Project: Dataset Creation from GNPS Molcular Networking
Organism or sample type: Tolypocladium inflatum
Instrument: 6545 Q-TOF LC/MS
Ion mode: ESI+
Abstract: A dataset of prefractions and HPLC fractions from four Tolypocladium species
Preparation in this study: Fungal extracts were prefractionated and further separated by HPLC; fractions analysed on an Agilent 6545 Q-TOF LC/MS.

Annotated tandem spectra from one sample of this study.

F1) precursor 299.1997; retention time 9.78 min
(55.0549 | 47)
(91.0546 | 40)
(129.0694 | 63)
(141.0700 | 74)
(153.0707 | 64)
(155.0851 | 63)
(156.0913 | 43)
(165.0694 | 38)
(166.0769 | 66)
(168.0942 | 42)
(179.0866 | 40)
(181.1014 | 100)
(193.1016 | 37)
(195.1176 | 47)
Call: Ion formula C20H27O2+; adduct and structure open.
Peak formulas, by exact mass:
195.1176 = C15H15+
181.1014 = C14H13+
168.0942 = C13H12+•
155.0851 = C12H11+
153.0707 = C12H9+
141.0700 = C11H9+
129.0694 = C10H9+
91.0546 = C7H7+
55.0549 = C4H7+

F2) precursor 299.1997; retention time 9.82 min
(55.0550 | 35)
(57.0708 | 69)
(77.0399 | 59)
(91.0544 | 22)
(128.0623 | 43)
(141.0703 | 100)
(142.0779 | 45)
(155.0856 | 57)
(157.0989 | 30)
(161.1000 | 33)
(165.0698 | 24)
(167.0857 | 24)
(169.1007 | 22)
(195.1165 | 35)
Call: Ion formula C20H27O2+; adduct and structure open.
Peak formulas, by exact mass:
195.1165 = C15H15+
169.1007 = C13H13+
167.0857 = C13H11+
155.0856 = C12H11+
142.0779 = C11H10+•
141.0703 = C11H9+
128.0623 = C10H8+•
91.0544 = C7H7+
57.0708 = C4H9+
55.0550 = C4H7+

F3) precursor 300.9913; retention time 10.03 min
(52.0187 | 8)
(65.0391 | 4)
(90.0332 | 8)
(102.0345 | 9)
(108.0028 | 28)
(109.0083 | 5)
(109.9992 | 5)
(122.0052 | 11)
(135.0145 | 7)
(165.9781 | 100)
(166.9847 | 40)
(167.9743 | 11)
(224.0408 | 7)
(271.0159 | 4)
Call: Likely formula C14H8N2S3 ([M+H]+, ion C14H9N2S3+).
Ranked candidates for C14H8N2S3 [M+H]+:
0.33 2-(1,3-benzothiazol-2-ylsulfanyl)-1,3-benzothiazole, c1ccc2sc(Sc3nc4ccccc4s3)nc2c1
0.06 2-[(2-cyanophenyl)trisulfanyl]benzonitrile, N#Cc1ccccc1SSSc1ccccc1C#N
0.61 other
Peak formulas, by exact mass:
165.9781 = C7H4NS2+
122.0052 = C6H4NS+
108.0028 = C6H4S+•
102.0345 = C7H4N+
90.0332 = C6H4N+
52.0187 = C3H2N+

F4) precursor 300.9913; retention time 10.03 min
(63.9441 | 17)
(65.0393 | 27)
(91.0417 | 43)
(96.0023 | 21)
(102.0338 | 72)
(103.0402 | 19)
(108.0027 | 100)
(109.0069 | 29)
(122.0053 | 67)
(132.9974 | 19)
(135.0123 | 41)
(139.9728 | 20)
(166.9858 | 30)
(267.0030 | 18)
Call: Likely formula C14H8N2S3 ([M+H]+, ion C14H9N2S3+).
Peak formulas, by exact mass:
166.9858 = C7H5NS2+•
122.0053 = C6H4NS+
108.0027 = C6H4S+•
102.0338 = C7H4N+
96.0023 = C5H4S+•
91.0417 = C6H5N+•

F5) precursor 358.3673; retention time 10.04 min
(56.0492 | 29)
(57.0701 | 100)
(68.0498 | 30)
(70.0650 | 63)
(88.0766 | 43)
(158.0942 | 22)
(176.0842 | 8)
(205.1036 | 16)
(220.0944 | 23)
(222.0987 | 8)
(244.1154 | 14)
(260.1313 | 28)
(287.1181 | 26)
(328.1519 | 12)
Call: Ion formula C22H48NO2+; adduct and structure open.
Ranked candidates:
0.14 Stearyldiethanolamine, CCCCCCCCCCCCCCCCCCN(CCO)CCO as [M+H]+
0.05 Butyl stearate, CCCCCCCCCCCCCCCCCC(=O)OCCCC as [M+NH4]+
0.81 other
Peak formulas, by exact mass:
88.0766 = C4H10NO+
70.0650 = C4H8N+
68.0498 = C4H6N+
57.0701 = C4H9+
56.0492 = C3H6N+

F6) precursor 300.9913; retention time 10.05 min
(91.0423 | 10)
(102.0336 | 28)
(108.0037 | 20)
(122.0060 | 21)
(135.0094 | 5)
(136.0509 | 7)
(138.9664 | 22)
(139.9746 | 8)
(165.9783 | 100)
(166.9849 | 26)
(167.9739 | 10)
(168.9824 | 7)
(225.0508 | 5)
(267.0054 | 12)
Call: Likely formula C14H8N2S3 ([M+H]+, ion C14H9N2S3+).
Ranked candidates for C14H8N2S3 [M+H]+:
0.33 2-(1,3-benzothiazol-2-ylsulfanyl)-1,3-benzothiazole, c1ccc2sc(Sc3nc4ccccc4s3)nc2c1
0.06 2-[(2-cyanophenyl)trisulfanyl]benzonitrile, N#Cc1ccccc1SSSc1ccccc1C#N
0.61 other
Peak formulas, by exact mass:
165.9783 = C7H4NS2+
122.0060 = C6H4NS+
108.0037 = C6H4S+•
102.0336 = C7H4N+

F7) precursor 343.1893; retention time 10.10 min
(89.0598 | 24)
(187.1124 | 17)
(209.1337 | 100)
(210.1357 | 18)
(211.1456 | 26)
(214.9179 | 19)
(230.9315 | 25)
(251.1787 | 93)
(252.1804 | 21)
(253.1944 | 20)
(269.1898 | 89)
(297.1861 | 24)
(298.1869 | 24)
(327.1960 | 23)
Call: Ion formula C21H27O4+; adduct and structure open.
Peak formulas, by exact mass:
297.1861 = C20H25O2+
269.1898 = C19H25O+
253.1944 = C19H25+
251.1787 = C19H23+
209.1337 = C16H17+
187.1124 = C13H15O+

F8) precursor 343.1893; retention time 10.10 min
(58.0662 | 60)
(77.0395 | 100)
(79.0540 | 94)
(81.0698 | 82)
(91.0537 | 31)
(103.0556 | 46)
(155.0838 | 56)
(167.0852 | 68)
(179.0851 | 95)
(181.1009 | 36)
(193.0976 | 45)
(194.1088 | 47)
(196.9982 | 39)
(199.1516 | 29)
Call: Ion formula C21H27O4+; adduct and structure open.
Ranked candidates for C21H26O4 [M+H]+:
0.18 CCCC(CCC=CC=CC#CC#CC=CCOC(C)=O)OC(C)=O
0.82 other
Peak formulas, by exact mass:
194.1088 = C15H14+•
181.1009 = C14H13+
179.0851 = C14H11+
167.0852 = C13H11+
91.0537 = C7H7+
81.0698 = C6H9+
79.0540 = C6H7+
77.0395 = C6H5+

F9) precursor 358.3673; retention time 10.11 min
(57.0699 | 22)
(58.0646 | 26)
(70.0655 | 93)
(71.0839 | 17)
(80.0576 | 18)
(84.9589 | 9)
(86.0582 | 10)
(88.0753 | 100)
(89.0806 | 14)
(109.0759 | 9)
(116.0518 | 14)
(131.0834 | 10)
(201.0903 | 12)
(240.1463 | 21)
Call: Ion formula C22H48NO2+; adduct and structure open.
Peak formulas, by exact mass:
88.0753 = C4H10NO+
70.0655 = C4H8N+
58.0646 = C3H8N+
57.0699 = C4H9+

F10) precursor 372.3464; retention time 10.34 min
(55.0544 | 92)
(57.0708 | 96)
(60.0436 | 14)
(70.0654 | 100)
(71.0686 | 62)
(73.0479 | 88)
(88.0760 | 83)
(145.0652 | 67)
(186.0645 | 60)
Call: Ion formula C22H46NO3+; adduct and structure open.
Peak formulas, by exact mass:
88.0760 = C4H10NO+
70.0654 = C4H8N+
60.0436 = C2H6NO+
57.0708 = C4H9+
55.0544 = C4H7+

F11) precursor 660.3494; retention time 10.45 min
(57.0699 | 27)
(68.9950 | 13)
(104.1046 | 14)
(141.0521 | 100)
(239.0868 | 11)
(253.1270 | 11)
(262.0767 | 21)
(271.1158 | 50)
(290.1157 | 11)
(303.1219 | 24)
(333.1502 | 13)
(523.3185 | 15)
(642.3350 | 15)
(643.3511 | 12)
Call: Not annotated.

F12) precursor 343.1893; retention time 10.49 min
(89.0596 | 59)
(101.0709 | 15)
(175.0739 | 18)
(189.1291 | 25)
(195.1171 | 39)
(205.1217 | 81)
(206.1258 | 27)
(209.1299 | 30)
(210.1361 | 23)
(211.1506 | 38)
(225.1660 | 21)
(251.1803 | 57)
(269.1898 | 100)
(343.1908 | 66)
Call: Ion formula C21H27O4+; adduct and structure open.
Peak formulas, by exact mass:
343.1908 = precursor
269.1898 = C19H25O+
251.1803 = C19H23+
205.1217 = C13H17O2+
195.1171 = C15H15+

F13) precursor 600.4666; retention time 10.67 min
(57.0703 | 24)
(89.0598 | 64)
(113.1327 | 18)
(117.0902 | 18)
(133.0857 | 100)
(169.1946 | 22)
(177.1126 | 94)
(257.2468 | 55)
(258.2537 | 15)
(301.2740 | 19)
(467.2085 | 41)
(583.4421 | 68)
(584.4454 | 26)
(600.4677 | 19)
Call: Level 3: C30H62O10 | [M+NH4]+ | Polidocanol or isomer | CCCCCCCCCCCCOCCOCCOCCOCCOCCOCCOCCOCCOCCO Chain, branch and double-bond positions are not determined.
Peak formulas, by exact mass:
600.4677 = precursor
583.4421 = C30H63O10+
301.2740 = C18H37O3+
257.2468 = C16H33O2+
177.1126 = C8H17O4+
169.1946 = C12H25+
133.0857 = C6H13O3+
117.0902 = C6H13O2+
113.1327 = C8H17+
89.0598 = C4H9O2+
57.0703 = C4H9+

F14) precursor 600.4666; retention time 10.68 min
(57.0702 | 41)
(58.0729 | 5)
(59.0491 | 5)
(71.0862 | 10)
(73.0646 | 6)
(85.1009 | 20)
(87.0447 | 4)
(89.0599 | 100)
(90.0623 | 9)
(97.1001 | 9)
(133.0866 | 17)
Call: C30H62O10, [M+NH4]+: Polidocanol or an isomer (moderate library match). CCCCCCCCCCCCOCCOCCOCCOCCOCCOCCOCCOCCOCCO Chain isomers are possible.
Peak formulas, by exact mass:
133.0866 = C6H13O3+
89.0599 = C4H9O2+
87.0447 = C4H7O2+
85.1009 = C6H13+
73.0646 = C4H9O+
71.0862 = C5H11+
57.0702 = C4H9+

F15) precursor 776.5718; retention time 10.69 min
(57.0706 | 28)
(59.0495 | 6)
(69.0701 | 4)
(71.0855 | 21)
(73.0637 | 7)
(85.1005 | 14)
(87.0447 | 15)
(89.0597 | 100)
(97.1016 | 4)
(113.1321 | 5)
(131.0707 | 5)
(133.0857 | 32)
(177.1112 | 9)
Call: Likely formula C38H78O14 ([M+NH4]+, ion C38H82NO14+).
Ranked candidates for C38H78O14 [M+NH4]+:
0.47 CCCCCCCCCCCCOCCOCCOCCOCCOCCOCCOCCOCCOCCOCCOCCOCCOCCO
0.53 other
Peak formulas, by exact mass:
133.0857 = C6H13O3+
131.0707 = C6H11O3+
113.1321 = C8H17+
97.1016 = C7H13+
89.0597 = C4H9O2+
87.0447 = C4H7O2+
85.1005 = C6H13+
71.0855 = C5H11+
69.0701 = C5H9+
59.0495 = C3H7O+
57.0706 = C4H9+

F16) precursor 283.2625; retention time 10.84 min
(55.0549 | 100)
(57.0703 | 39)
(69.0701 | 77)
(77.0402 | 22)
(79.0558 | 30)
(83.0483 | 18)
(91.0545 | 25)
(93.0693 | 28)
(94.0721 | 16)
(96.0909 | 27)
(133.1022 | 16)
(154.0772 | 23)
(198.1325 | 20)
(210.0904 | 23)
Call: Ion formula C18H35O2+; adduct and structure open. May be an in-source fragment.
Peak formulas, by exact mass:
133.1022 = C10H13+
93.0693 = C7H9+
91.0545 = C7H7+
83.0483 = C5H7O+
69.0701 = C5H9+
57.0703 = C4H9+
55.0549 = C4H7+

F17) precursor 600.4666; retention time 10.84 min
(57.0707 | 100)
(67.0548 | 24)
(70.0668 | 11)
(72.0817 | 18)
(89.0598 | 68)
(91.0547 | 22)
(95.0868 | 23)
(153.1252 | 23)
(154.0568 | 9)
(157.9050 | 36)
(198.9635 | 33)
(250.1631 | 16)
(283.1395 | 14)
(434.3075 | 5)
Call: [M+NH4]+ of C30H62O10: Polidocanol, CCCCCCCCCCCCOCCOCCOCCOCCOCCOCCOCCOCCOCCO, or an isomer much like it. Likely class: Organooxygen compounds.
Ranked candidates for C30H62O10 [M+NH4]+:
0.44 Polidocanol, CCCCCCCCCCCCOCCOCCOCCOCCOCCOCCOCCOCCOCCO
0.06 CCCCCCOCCOCCOCCOCCOCCOCCOCCOCCOCCOCCCCCC
0.06 CCCCCCCCCCCCC(O)COCCOCCOCCOCCOCCOCCOCCOCCO
0.03 CCCCCCCCOCCOCCOCCOCCOCCOCCOCCOCCOCCOCCCC
0.41 other
Peak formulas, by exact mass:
283.1395 = C11H23O8+
91.0547 = C7H7+
89.0598 = C4H9O2+
67.0548 = C5H7+
57.0707 = C4H9+

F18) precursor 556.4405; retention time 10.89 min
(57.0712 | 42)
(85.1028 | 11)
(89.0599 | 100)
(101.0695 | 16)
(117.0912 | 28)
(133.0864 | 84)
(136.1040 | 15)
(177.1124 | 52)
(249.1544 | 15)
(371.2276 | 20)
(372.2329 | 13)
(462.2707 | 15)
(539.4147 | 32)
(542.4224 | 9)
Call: Likely formula C28H58O9 ([M+NH4]+, ion C28H62NO9+).
Ranked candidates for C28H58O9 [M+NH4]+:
0.50 Octaethylene glycol monododecyl ether, CCCCCCCCCCCCOCCOCCOCCOCCOCCOCCOCCOCCO
0.50 other
Peak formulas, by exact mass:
539.4147 = C28H59O9+
371.2276 = C16H35O9+
177.1124 = C8H17O4+
133.0864 = C6H13O3+
117.0912 = C6H13O2+
89.0599 = C4H9O2+

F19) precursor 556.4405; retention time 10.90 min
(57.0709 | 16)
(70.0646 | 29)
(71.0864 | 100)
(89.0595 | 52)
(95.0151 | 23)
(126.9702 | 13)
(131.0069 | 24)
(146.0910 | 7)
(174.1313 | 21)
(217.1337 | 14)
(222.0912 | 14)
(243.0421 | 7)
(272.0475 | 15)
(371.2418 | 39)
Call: Ion formula C28H62NO9+; adduct and structure open.
Peak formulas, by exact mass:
89.0595 = C4H9O2+
71.0864 = C5H11+
57.0709 = C4H9+

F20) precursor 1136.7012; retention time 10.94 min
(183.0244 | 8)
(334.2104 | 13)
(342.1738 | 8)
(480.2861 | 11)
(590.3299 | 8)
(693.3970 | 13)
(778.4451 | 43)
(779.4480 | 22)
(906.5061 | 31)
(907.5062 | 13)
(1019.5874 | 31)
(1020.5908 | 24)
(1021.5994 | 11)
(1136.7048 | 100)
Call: No annotation.
